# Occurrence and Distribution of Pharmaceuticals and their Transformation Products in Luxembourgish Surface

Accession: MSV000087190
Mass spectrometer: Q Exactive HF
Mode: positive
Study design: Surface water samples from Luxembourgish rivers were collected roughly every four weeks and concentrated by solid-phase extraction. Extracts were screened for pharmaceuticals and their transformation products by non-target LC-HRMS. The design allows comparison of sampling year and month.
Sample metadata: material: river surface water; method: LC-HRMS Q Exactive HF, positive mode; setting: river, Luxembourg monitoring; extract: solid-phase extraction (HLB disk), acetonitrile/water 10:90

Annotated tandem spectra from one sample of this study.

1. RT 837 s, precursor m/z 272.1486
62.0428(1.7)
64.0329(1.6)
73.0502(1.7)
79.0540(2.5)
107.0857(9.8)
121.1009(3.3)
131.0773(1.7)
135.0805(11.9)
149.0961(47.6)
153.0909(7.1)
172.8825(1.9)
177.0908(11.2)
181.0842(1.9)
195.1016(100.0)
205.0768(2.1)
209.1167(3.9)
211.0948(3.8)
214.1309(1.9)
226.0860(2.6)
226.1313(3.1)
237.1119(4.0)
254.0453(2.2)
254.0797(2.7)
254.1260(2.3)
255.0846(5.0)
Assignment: C13H22NO5+; most likely C13H18O5 as [M+NH4]+. No structure assigned.
Assigned peaks: 195.1016: C11H15O3+; 177.0908: C11H13O2+; 153.0909: C9H13O2+; 149.0961: C10H13O+; 135.0805: C9H11O+; 107.0857: C8H11+

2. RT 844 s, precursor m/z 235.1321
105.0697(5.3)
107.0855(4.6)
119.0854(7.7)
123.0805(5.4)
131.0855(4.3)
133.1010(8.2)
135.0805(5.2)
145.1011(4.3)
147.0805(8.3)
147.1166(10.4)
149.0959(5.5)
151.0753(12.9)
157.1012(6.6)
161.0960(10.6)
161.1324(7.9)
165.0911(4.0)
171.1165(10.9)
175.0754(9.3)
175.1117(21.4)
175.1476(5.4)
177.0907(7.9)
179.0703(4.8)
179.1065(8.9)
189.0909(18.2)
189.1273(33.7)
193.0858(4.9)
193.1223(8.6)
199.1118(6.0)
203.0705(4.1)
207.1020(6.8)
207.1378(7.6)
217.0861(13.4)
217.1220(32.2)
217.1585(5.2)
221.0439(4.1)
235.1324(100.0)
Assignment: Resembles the [M+H]+ spectrum of Terrecyclic Acid (C=C1C(=O)CC2C3CCC(C(=O)O)C12CC3(C)C, m/z 249.1485); the precursor differs by -CH2. Ion C14H19O3+, neutral C14H18O3. The scaffold is a hypothesis.
Assigned peaks: 235.1324: precursor; 217.1220: C14H17O2+; 207.1378: C13H19O2+; 199.1118: C14H15O+; 193.1223: C12H17O2+; 193.0858: C11H13O3+; 189.1273: C13H17O+; 179.0703: C10H11O3+; 177.0907: C11H13O2+; 175.1117: C12H15O+; 175.0754: C11H11O2+; 171.1165: C13H15+; 165.0911: C10H13O2+; 161.1324: C12H17+; 161.0960: C11H13O+; 157.1012: C12H13+; 151.0753: C9H11O2+; 147.1166: C11H15+; 147.0805: C10H11O+; 145.1011: C11H13+; 133.1010: C10H13+; 131.0855: C10H11+; 123.0805: C8H11O+; 119.0854: C9H11+; 107.0855: C8H11+; 105.0697: C8H9+

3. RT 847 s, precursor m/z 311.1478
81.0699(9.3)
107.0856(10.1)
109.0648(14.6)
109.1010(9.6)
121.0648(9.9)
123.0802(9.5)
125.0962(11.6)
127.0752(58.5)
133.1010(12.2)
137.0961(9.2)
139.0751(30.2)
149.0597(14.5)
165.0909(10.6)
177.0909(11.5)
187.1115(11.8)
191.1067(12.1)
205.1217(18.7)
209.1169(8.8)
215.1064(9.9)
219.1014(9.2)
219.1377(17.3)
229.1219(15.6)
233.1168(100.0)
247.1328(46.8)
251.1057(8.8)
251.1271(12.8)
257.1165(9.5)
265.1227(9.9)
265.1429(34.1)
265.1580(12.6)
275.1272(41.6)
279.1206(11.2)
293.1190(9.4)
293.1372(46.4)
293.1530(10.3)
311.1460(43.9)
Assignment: C16H23O6+; most likely C16H22O6 as [M+H]+. No structure assigned.
Assigned peaks: 311.1460: precursor; 293.1372: C16H21O5+; 275.1272: C16H19O4+; 265.1429: C15H21O4+; 257.1165: C16H17O3+; 251.1271: C14H19O4+; 247.1328: C15H19O3+; 233.1168: C14H17O3+; 229.1219: C15H17O2+; 219.1377: C14H19O2+; 219.1014: C13H15O3+; 215.1064: C14H15O2+; 209.1169: C12H17O3+; 205.1217: C13H17O2+; 191.1067: C12H15O2+; 187.1115: C13H15O+; 177.0909: C11H13O2+; 165.0909: C10H13O2+; 149.0597: C9H9O2+; 139.0751: C8H11O2+; 137.0961: C9H13O+; 133.1010: C10H13+; 127.0752: C7H11O2+; 125.0962: C8H13O+; 123.0802: C8H11O+; 121.0648: C8H9O+; 109.1010: C8H13+; 109.0648: C7H9O+; 107.0856: C8H11+; 81.0699: C6H9+

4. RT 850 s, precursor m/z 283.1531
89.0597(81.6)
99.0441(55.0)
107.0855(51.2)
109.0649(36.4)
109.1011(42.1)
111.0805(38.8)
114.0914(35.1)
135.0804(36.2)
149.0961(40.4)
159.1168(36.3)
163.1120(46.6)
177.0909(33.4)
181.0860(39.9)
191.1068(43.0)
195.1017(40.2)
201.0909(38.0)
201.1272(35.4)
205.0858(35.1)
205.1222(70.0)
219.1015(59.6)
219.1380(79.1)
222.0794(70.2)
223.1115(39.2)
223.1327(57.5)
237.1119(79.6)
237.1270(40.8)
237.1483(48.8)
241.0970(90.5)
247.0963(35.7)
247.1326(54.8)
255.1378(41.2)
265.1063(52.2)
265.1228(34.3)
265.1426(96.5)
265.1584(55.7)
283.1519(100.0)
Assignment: C15H23O5+; most likely C15H22O5 as [M+H]+. No structure assigned.
Ranked candidates for C15H22O5 [M+H]+: artemisinin, CC1CCC2C(C)C(=O)OC3OC4(C)CCC1C32OO4: 0.46; 3,4-dimethyl-5-carboxyethyl-2-furanhexanoic acid, Cc1c(CCCCCC(=O)O)oc(CCC(=O)O)c1C: 0.06; other: 0.48
Assigned peaks: 283.1519: precursor; 265.1426: C15H21O4+; 247.1326: C15H19O3+; 237.1483: C14H21O3+; 237.1119: C13H17O4+; 223.1327: C13H19O3+; 219.1380: C14H19O2+; 219.1015: C13H15O3+; 205.1222: C13H17O2+; 205.0858: C12H13O3+; 201.1272: C14H17O+; 201.0909: C13H13O2+; 195.1017: C11H15O3+; 191.1068: C12H15O2+; 181.0860: C10H13O3+; 177.0909: C11H13O2+; 163.1120: C11H15O+; 159.1168: C12H15+; 149.0961: C10H13O+; 135.0804: C9H11O+; 111.0805: C7H11O+; 109.1011: C8H13+; 109.0649: C7H9O+; 107.0855: C8H11+; 99.0441: C5H7O2+; 89.0597: C4H9O2+

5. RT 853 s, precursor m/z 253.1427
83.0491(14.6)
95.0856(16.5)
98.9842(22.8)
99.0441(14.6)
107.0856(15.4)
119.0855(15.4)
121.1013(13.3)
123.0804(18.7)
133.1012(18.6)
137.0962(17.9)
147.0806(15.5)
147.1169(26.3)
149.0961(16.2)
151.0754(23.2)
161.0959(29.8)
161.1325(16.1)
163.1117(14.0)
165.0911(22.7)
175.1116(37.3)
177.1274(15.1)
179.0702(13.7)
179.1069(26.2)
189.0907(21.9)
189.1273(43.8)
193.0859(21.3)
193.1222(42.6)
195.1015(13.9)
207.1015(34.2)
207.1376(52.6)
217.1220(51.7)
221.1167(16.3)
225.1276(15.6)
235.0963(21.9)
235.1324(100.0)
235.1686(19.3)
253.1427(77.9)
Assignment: C14H21O4+; most likely C14H20O4 as [M+H]+. No structure assigned.
Assigned peaks: 253.1427: precursor; 235.1324: C14H19O3+; 221.1167: C13H17O3+; 217.1220: C14H17O2+; 207.1376: C13H19O2+; 207.1015: C12H15O3+; 195.1015: C11H15O3+; 193.1222: C12H17O2+; 193.0859: C11H13O3+; 189.1273: C13H17O+; 189.0907: C12H13O2+; 179.1069: C11H15O2+; 179.0702: C10H11O3+; 177.1274: C12H17O+; 175.1116: C12H15O+; 165.0911: C10H13O2+; 163.1117: C11H15O+; 161.1325: C12H17+; 161.0959: C11H13O+; 151.0754: C9H11O2+; 149.0961: C10H13O+; 147.1169: C11H15+; 147.0806: C10H11O+; 137.0962: C9H13O+; 133.1012: C10H13+; 123.0804: C8H11O+; 121.1013: C9H13+; 119.0855: C9H11+; 107.0856: C8H11+; 99.0441: C5H7O2+; 95.0856: C7H11+; 83.0491: C5H7O+

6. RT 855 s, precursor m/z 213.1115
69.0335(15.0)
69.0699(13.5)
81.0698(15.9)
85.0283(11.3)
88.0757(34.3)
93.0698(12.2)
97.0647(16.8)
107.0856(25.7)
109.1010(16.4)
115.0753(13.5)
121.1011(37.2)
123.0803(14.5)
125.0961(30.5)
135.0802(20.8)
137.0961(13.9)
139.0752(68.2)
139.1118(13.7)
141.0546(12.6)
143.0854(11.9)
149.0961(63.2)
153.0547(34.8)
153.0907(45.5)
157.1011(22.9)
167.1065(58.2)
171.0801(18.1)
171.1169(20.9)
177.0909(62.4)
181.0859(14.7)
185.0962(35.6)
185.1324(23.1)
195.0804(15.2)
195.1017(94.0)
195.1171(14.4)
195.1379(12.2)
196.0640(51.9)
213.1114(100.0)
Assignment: The ion is C11H17O4+.
Assigned peaks: 213.1114: precursor; 195.1017: C11H15O3+; 181.0859: C10H13O3+; 177.0909: C11H13O2+; 167.1065: C10H15O2+; 153.0907: C9H13O2+; 153.0547: C8H9O3+; 149.0961: C10H13O+; 141.0546: C7H9O3+; 139.1118: C9H15O+; 139.0752: C8H11O2+; 137.0961: C9H13O+; 135.0802: C9H11O+; 125.0961: C8H13O+; 123.0803: C8H11O+; 121.1011: C9H13+; 115.0753: C6H11O2+; 109.1010: C8H13+; 107.0856: C8H11+; 97.0647: C6H9O+; 93.0698: C7H9+; 85.0283: C4H5O2+; 81.0698: C6H9+; 69.0699: C5H9+; 69.0335: C4H5O+

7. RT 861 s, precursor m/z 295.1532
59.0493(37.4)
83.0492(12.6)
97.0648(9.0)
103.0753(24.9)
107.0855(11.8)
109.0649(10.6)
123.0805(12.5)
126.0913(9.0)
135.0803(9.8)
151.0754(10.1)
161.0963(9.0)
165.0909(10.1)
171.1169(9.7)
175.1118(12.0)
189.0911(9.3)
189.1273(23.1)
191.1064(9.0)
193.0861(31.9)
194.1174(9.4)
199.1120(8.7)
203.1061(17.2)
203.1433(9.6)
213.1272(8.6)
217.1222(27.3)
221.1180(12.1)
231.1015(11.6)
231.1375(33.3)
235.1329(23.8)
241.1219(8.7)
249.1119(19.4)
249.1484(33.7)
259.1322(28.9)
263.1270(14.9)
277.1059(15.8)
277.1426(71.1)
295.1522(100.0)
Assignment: C16H23O5+; most likely C16H22O5 as [M+H]+. No structure assigned.
Assigned peaks: 295.1522: precursor; 277.1426: C16H21O4+; 263.1270: C15H19O4+; 259.1322: C16H19O3+; 249.1484: C15H21O3+; 249.1119: C14H17O4+; 241.1219: C16H17O2+; 235.1329: C14H19O3+; 231.1375: C15H19O2+; 231.1015: C14H15O3+; 221.1180: C13H17O3+; 217.1222: C14H17O2+; 213.1272: C15H17O+; 203.1433: C14H19O+; 203.1061: C13H15O2+; 199.1120: C14H15O+; 193.0861: C11H13O3+; 191.1064: C12H15O2+; 189.1273: C13H17O+; 189.0911: C12H13O2+; 175.1118: C12H15O+; 171.1169: C13H15+; 165.0909: C10H13O2+; 161.0963: C11H13O+; 151.0754: C9H11O2+; 135.0803: C9H11O+; 123.0805: C8H11O+; 109.0649: C7H9O+; 107.0855: C8H11+; 103.0753: C5H11O2+; 97.0648: C6H9O+; 83.0492: C5H7O+; 59.0493: C3H7O+

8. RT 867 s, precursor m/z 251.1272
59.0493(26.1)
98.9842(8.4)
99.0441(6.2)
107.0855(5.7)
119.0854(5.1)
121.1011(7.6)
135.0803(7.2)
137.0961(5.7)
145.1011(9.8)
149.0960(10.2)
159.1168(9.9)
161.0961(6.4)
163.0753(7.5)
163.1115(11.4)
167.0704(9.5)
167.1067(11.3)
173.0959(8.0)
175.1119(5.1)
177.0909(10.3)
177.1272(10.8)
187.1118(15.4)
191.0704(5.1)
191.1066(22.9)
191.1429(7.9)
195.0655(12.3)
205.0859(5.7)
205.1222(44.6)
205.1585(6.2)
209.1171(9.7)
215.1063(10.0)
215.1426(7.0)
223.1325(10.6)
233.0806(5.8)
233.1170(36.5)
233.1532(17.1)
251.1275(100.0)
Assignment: Level 3: related to the [M+H]+ ion of Terrecyclic Acid, C=C1C(=O)CC2C3CCC(C(=O)O)C12CC3(C)C, with +O -CH2 (+1.9793 Da). Formula C14H18O4, [M+H]+. The scaffold is a hypothesis.
Assigned peaks: 251.1275: precursor; 233.1170: C14H17O3+; 223.1325: C13H19O3+; 215.1063: C14H15O2+; 209.1171: C12H17O3+; 205.1222: C13H17O2+; 195.0655: C10H11O4+; 191.1066: C12H15O2+; 187.1118: C13H15O+; 177.1272: C12H17O+; 177.0909: C11H13O2+; 175.1119: C12H15O+; 173.0959: C12H13O+; 167.0704: C9H11O3+; 163.1115: C11H15O+; 163.0753: C10H11O2+; 161.0961: C11H13O+; 159.1168: C12H15+; 149.0960: C10H13O+; 145.1011: C11H13+; 137.0961: C9H13O+; 135.0803: C9H11O+; 121.1011: C9H13+; 119.0854: C9H11+; 107.0855: C8H11+

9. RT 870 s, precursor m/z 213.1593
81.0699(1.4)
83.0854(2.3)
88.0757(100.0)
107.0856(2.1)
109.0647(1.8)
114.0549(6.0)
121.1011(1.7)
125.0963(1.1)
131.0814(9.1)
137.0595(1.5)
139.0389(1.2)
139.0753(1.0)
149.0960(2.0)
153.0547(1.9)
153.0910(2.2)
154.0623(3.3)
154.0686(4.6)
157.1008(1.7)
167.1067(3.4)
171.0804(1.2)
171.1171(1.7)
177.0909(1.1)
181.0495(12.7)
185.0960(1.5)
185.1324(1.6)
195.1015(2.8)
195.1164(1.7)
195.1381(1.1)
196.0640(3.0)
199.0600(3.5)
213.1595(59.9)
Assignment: C11H21N2O2+; most likely C11H20N2O2 as [M+H]+. No structure assigned.
Ranked candidates for C11H20N2O2 [M+H]+: N-cyclohexylmorpholine-4-carboxamide, O=C(NC1CCCCC1)N1CCOCC1: 0.49; other: 0.51
Assigned peaks: 213.1595: precursor; 131.0814: C5H11N2O2+; 114.0549: C5H8NO2+; 88.0757: C4H10NO+

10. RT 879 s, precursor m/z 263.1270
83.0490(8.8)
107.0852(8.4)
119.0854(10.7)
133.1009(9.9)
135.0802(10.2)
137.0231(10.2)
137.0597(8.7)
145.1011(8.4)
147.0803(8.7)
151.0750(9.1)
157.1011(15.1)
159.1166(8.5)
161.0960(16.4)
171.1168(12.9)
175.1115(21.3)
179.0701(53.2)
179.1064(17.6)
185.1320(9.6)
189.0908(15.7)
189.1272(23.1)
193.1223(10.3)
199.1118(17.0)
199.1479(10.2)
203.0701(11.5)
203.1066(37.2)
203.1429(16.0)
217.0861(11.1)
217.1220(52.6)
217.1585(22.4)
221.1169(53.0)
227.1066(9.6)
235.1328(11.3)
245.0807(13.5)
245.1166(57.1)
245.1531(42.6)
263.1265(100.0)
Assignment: The ion is C15H19O4+.
Assigned peaks: 263.1265: precursor; 245.1166: C15H17O3+; 235.1328: C14H19O3+; 227.1066: C15H15O2+; 221.1169: C13H17O3+; 217.1220: C14H17O2+; 217.0861: C13H13O3+; 203.1066: C13H15O2+; 203.0701: C12H11O3+; 199.1118: C14H15O+; 193.1223: C12H17O2+; 189.1272: C13H17O+; 189.0908: C12H13O2+; 185.1320: C14H17+; 179.1064: C11H15O2+; 179.0701: C10H11O3+; 175.1115: C12H15O+; 171.1168: C13H15+; 161.0960: C11H13O+; 159.1166: C12H15+; 157.1011: C12H13+; 151.0750: C9H11O2+; 147.0803: C10H11O+; 145.1011: C11H13+; 137.0597: C8H9O2+; 137.0231: C7H5O3+; 135.0802: C9H11O+; 133.1009: C10H13+; 119.0854: C9H11+; 107.0852: C8H11+; 83.0490: C5H7O+

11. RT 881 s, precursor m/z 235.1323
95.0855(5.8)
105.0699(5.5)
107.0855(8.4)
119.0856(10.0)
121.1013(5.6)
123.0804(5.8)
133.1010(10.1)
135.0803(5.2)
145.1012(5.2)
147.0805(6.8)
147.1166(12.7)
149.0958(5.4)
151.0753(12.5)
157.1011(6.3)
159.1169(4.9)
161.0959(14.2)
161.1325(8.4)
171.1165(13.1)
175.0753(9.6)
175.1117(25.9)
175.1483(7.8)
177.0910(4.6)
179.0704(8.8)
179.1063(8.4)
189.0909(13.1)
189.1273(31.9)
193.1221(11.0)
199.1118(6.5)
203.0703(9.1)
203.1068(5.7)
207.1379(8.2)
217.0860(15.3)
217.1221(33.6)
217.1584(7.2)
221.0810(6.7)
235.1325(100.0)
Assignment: The ion is C14H19O3+.
Assigned peaks: 235.1325: precursor; 217.1221: C14H17O2+; 207.1379: C13H19O2+; 203.1068: C13H15O2+; 199.1118: C14H15O+; 193.1221: C12H17O2+; 189.1273: C13H17O+; 189.0909: C12H13O2+; 179.1063: C11H15O2+; 179.0704: C10H11O3+; 177.0910: C11H13O2+; 175.1117: C12H15O+; 175.0753: C11H11O2+; 171.1165: C13H15+; 161.1325: C12H17+; 161.0959: C11H13O+; 159.1169: C12H15+; 157.1011: C12H13+; 151.0753: C9H11O2+; 149.0958: C10H13O+; 147.1166: C11H15+; 147.0805: C10H11O+; 145.1012: C11H13+; 135.0803: C9H11O+; 133.1010: C10H13+; 123.0804: C8H11O+; 121.1013: C9H13+; 119.0856: C9H11+; 107.0855: C8H11+; 105.0699: C8H9+; 95.0855: C7H11+

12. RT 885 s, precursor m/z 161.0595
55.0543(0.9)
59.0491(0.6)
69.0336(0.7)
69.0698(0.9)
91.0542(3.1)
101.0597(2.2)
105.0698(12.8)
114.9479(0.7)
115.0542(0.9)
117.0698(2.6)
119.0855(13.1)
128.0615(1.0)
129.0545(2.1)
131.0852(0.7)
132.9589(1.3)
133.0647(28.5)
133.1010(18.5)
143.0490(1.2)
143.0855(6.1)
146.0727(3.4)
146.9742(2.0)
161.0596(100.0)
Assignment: The ion is C10H9O2+.
Assigned peaks: 161.0596: precursor; 143.0490: C10H7O+; 133.0647: C9H9O+; 117.0698: C9H9+; 105.0698: C8H9+; 91.0542: C7H7+

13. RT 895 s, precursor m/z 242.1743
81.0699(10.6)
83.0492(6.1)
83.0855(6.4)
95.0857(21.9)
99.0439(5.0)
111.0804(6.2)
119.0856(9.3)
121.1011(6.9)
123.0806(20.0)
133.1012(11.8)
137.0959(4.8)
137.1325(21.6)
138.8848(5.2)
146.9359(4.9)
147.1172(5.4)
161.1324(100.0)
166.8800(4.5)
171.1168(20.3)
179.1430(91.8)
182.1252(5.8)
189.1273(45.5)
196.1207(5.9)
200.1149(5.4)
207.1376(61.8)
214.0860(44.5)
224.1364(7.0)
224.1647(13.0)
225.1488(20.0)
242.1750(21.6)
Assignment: The ion is C13H24NO3+.
Assigned peaks: 242.1750: precursor; 225.1488: C13H21O3+; 224.1647: C13H22NO2+; 207.1376: C13H19O2+; 189.1273: C13H17O+; 179.1430: C12H19O+; 171.1168: C13H15+; 161.1324: C12H17+; 147.1172: C11H15+; 137.1325: C10H17+; 137.0959: C9H13O+; 133.1012: C10H13+; 123.0806: C8H11O+; 121.1011: C9H13+; 119.0856: C9H11+; 111.0804: C7H11O+; 99.0439: C5H7O2+; 95.0857: C7H11+; 83.0855: C6H11+; 83.0492: C5H7O+; 81.0699: C6H9+

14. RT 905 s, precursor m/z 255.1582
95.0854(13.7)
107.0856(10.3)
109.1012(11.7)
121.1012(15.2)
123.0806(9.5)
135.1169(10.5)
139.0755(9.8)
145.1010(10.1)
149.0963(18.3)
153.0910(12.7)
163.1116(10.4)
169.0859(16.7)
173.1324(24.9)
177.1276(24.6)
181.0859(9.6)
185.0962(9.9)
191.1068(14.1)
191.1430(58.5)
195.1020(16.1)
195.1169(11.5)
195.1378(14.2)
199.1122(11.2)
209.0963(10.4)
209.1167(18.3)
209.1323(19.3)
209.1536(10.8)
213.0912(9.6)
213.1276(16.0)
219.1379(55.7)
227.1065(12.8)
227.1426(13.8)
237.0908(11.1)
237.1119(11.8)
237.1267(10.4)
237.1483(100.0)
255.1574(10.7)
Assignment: The ion is C14H23O4+.
Assigned peaks: 255.1574: precursor; 237.1483: C14H21O3+; 219.1379: C14H19O2+; 209.1536: C13H21O2+; 209.1167: C12H17O3+; 195.1378: C12H19O2+; 195.1020: C11H15O3+; 191.1430: C13H19O+; 191.1068: C12H15O2+; 185.0962: C13H13O+; 181.0859: C10H13O3+; 177.1276: C12H17O+; 173.1324: C13H17+; 169.0859: C9H13O3+; 163.1116: C11H15O+; 153.0910: C9H13O2+; 149.0963: C10H13O+; 145.1010: C11H13+; 139.0755: C8H11O2+; 135.1169: C10H15+; 123.0806: C8H11O+; 121.1012: C9H13+; 109.1012: C8H13+; 107.0856: C8H11+; 95.0854: C7H11+

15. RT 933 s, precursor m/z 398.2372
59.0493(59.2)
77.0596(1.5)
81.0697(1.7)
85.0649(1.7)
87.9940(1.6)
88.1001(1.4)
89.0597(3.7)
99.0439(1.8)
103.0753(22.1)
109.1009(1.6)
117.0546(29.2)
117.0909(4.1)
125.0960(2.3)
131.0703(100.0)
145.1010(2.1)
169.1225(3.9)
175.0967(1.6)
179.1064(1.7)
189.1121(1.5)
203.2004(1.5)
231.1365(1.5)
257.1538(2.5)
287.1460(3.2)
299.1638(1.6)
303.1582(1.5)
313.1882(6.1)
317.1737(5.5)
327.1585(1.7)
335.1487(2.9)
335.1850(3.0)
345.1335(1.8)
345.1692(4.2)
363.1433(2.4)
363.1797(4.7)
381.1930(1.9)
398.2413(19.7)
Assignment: C17H36NO9+; most likely C17H32O9 as [M+NH4]+. No structure assigned. Class: Carboxylic acids and derivatives.
Assigned peaks: 398.2413: precursor; 131.0703: C6H11O3+; 117.0909: C6H13O2+; 117.0546: C5H9O3+; 103.0753: C5H11O2+; 59.0493: C3H7O+

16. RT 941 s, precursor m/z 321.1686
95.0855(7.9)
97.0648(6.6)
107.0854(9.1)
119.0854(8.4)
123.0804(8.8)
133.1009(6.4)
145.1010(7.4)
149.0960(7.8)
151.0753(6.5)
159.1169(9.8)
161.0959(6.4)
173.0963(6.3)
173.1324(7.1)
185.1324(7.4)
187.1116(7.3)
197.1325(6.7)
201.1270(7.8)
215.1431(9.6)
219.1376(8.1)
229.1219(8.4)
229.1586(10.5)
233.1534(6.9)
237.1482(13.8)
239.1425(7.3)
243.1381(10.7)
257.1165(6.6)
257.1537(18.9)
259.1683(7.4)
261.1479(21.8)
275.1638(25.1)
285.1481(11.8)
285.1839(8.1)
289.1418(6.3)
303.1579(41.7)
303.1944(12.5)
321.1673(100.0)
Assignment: No annotation.

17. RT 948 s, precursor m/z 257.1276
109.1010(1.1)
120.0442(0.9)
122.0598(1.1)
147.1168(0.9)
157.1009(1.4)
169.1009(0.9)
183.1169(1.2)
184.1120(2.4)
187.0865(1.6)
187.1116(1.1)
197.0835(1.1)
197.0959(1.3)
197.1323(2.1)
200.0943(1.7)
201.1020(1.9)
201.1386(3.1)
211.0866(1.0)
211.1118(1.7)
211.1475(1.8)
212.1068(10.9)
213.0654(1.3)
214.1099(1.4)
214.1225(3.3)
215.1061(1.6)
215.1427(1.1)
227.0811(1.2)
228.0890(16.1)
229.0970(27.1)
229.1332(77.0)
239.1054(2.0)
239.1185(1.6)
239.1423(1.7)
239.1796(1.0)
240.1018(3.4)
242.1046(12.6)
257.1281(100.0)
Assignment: The ion is C15H17N2O2+.
Assigned peaks: 257.1281: precursor; 242.1046: C14H14N2O2+•; 240.1018: C15H14NO2+; 229.1332: C14H17N2O+; 229.0970: C13H13N2O2+; 228.0890: C13H12N2O2+•; 214.1225: C14H16NO+; 212.1068: C14H14NO+; 201.1386: C13H17N2+

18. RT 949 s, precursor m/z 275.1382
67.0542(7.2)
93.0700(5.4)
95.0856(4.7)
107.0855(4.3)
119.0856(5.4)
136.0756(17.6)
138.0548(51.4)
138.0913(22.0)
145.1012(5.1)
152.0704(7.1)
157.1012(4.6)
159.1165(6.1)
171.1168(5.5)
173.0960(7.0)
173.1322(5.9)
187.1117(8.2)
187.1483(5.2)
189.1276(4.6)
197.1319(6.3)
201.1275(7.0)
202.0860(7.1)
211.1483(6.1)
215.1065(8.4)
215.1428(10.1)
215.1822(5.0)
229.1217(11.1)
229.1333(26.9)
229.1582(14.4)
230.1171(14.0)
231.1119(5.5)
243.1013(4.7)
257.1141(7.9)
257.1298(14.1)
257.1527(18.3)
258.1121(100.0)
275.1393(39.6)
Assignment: Ion formula probably C15H19N2O3+. This ion alone may not settle the call.
Assigned peaks: 275.1393: precursor; 258.1121: C15H16NO3+; 231.1119: C13H15N2O2+; 230.1171: C14H16NO2+; 229.1333: C14H17N2O+; 215.1065: C14H15O2+; 202.0860: C12H12NO2+; 201.1275: C14H17O+; 189.1276: C13H17O+; 187.1483: C14H19+; 187.1117: C13H15O+; 173.1322: C13H17+; 173.0960: C12H13O+; 171.1168: C13H15+; 159.1165: C12H15+; 157.1012: C12H13+; 152.0704: C8H10NO2+; 145.1012: C11H13+; 138.0913: C8H12NO+; 138.0548: C7H8NO2+; 136.0756: C8H10NO+; 119.0856: C9H11+; 107.0855: C8H11+; 95.0856: C7H11+; 93.0700: C7H9+; 67.0542: C5H7+
